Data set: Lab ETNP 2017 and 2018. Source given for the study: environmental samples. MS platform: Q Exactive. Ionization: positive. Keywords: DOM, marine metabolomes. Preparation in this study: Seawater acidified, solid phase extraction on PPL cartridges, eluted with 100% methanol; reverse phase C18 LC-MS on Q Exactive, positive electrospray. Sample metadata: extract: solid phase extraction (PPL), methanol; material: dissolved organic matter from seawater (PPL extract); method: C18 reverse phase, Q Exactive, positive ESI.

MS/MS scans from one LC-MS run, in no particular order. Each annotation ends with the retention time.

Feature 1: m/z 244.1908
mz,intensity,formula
81.070,8,C6H9+
83.086,7,C6H11+
93.070,3,
95.086,7,C7H11+
97.065,2,
97.101,5,C7H13+
107.086,6,C8H11+
111.080,3,
121.101,5,C9H13+
124.112,2,
163.148,15,C12H19+ loss of CH7NO3
173.133,5,C13H17+ loss of H9NO3
180.175,29,C12H22N+ loss of CH2O2 + H2O
181.159,6,C12H21O+ loss of CH5NO2
198.185,5,C12H24NO+ loss of CH2O2
208.170,5,C13H22NO+ loss of 2 H2O
226.180,100,C13H24NO2+ loss of H2O
Feature 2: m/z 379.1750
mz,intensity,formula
119.086,34,C9H11+
157.101,34,C12H13+
171.117,39,C13H15+
213.128,35,C15H17O+
227.143,34,C16H19O+
255.138,50,C17H19O2+
269.154,51,C18H21O2+
273.149,46,C17H21O3+
283.133,37,C18H19O3+ loss of C2H8O4
287.165,41,C18H23O3+ loss of C2H4O4
297.148,52,C19H21O3+ loss of CH6O4
301.144,52,C18H21O4+ loss of C2H6O3
315.159,81,C19H23O4+ loss of CH2O2 + H2O
319.154,45,C18H23O5+ loss of C2H4O2
333.170,58,C19H25O5+ loss of CH2O2
343.154,53,C20H23O5+ loss of 2 H2O
361.165,87,C20H25O6+ loss of H2O
379.175,100,C20H27O7+ precursor
Feature 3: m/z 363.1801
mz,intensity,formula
157.101,22,C12H13+
171.117,23,C13H15+
183.117,24,C14H15+
199.112,23,C14H15O+
211.148,24,C16H19+
257.118,23,C16H17O3+
257.153,37,C17H21O2+
271.169,38,C18H23O2+ loss of C2H4O4
281.154,26,C19H21O2+ loss of CH6O4
285.148,28,C18H21O3+ loss of C2H6O3
299.164,76,C19H23O3+ loss of CH2O2 + H2O
303.159,22,C18H23O4+ loss of C2H4O2
317.175,53,C19H25O4+ loss of CH2O2
327.159,44,C20H23O4+ loss of 2 H2O
345.132,22,
345.170,81,C20H25O5+ loss of H2O
346.173,24,
363.180,100,C20H27O6+ precursor
Feature 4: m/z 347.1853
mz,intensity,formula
157.101,31,C12H13+
159.117,24,C12H15+
171.117,25,C13H15+
185.133,23,C14H17+
199.112,24,C14H15O+
241.122,25,C16H17O2+
255.138,27,C17H19O2+ loss of C3H8O3
255.174,22,C18H23O+ loss of C2H4O4
257.154,23,C17H21O2+ loss of C3H6O3
269.154,26,C18H21O2+ loss of C2H6O3
283.170,58,C19H23O2+ loss of CH2O2 + H2O
287.164,27,C18H23O3+ loss of C2H4O2
301.144,33,C18H21O4+ loss of C2H6O
301.180,51,C19H25O3+ loss of CH2O2
311.164,35,C20H23O3+ loss of 2 H2O
329.138,41,
329.175,86,C20H25O4+ loss of H2O
347.186,100,C20H27O5+ precursor
Feature 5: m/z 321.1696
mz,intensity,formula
145.101,30,C11H13+
157.101,28,C12H13+
159.117,31,C12H15+
171.117,37,C13H15+
173.096,32,C12H13O+
173.133,28,C13H17+
201.127,28,C14H17O+
215.107,29,C14H15O2+
215.143,34,C15H19O+
229.159,32,C16H21O+ loss of C2H4O4
243.138,36,C16H19O2+ loss of C2H6O3
257.154,66,C17H21O2+ loss of CH2O2 + H2O
261.149,36,C16H21O3+ loss of C2H4O2
275.164,63,C17H23O3+ loss of CH2O2
285.149,46,C18H21O3+ loss of 2 H2O
303.123,31,
303.159,98,C18H23O4+ loss of H2O
321.170,100,C18H25O5+ precursor
Feature 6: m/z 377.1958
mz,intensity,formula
157.101,40,C12H13+
211.112,40,C15H15O+
253.122,41,
271.136,49,
271.166,46,
285.149,55,C18H21O3+ loss of C3H8O3
285.185,41,C19H25O2+ loss of C2H4O4
295.169,46,C20H23O2+ loss of CH6O4
299.128,42,C18H19O4+ loss of C3H10O2
299.164,51,C19H23O3+ loss of C2H6O3
313.144,44,C19H21O4+ loss of C2H8O2
313.180,80,C20H25O3+ loss of CH2O2 + H2O
331.154,61,C19H23O5+ loss of C2H6O
331.191,57,C20H27O4+ loss of CH2O2
341.174,62,C21H25O4+ loss of 2 H2O
359.148,64,
359.186,95,C21H27O5+ loss of H2O
377.198,100,C21H29O6+ precursor
Feature 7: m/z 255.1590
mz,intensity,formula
83.086,7,C6H11+
89.060,100,
101.096,15,C6H13O+
107.070,3,
111.044,14,C6H7O2+
139.075,4,
145.122,11,C8H17O2+
149.096,3,
155.070,46,C8H11O3+

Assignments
1 (244.1908): C13H26NO3+; most likely C13H25NO3 as [M+H]+. No structure assigned. Likely class: Fatty Acyls. (p = 0.99). RT = 7.43 min.
Ranked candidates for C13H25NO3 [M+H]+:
- 13-amino-13-oxotridecanoic acid, NC(=O)CCCCCCCCCCCC(=O)O (in silico), p=0.21
- other, p=0.79
2 (379.1750): C20H27O7+; most likely C20H26O7 as [M+H]+. No structure assigned. (p = 0.92). RT = 6.88 min
3 (363.1801): Ion formula C20H27O6+; adduct and structure open. (p = 1.00). RT = 6.84 min
4 (347.1853): Ion formula C20H27O5+; adduct and structure open. (p = 1.00). RT = 7.16 min
5 (321.1696): Ion formula C18H25O5+; adduct and structure open. (p = 1.00). RT = 6.73 min
6 (377.1958): C21H29O6+; most likely C21H28O6 as [M+H]+. No structure assigned. RT = 7.11 min
7 (255.1590): Best ion formula, uncertain: C14H23O4+. (p = 0.61). RT = 7.53 min
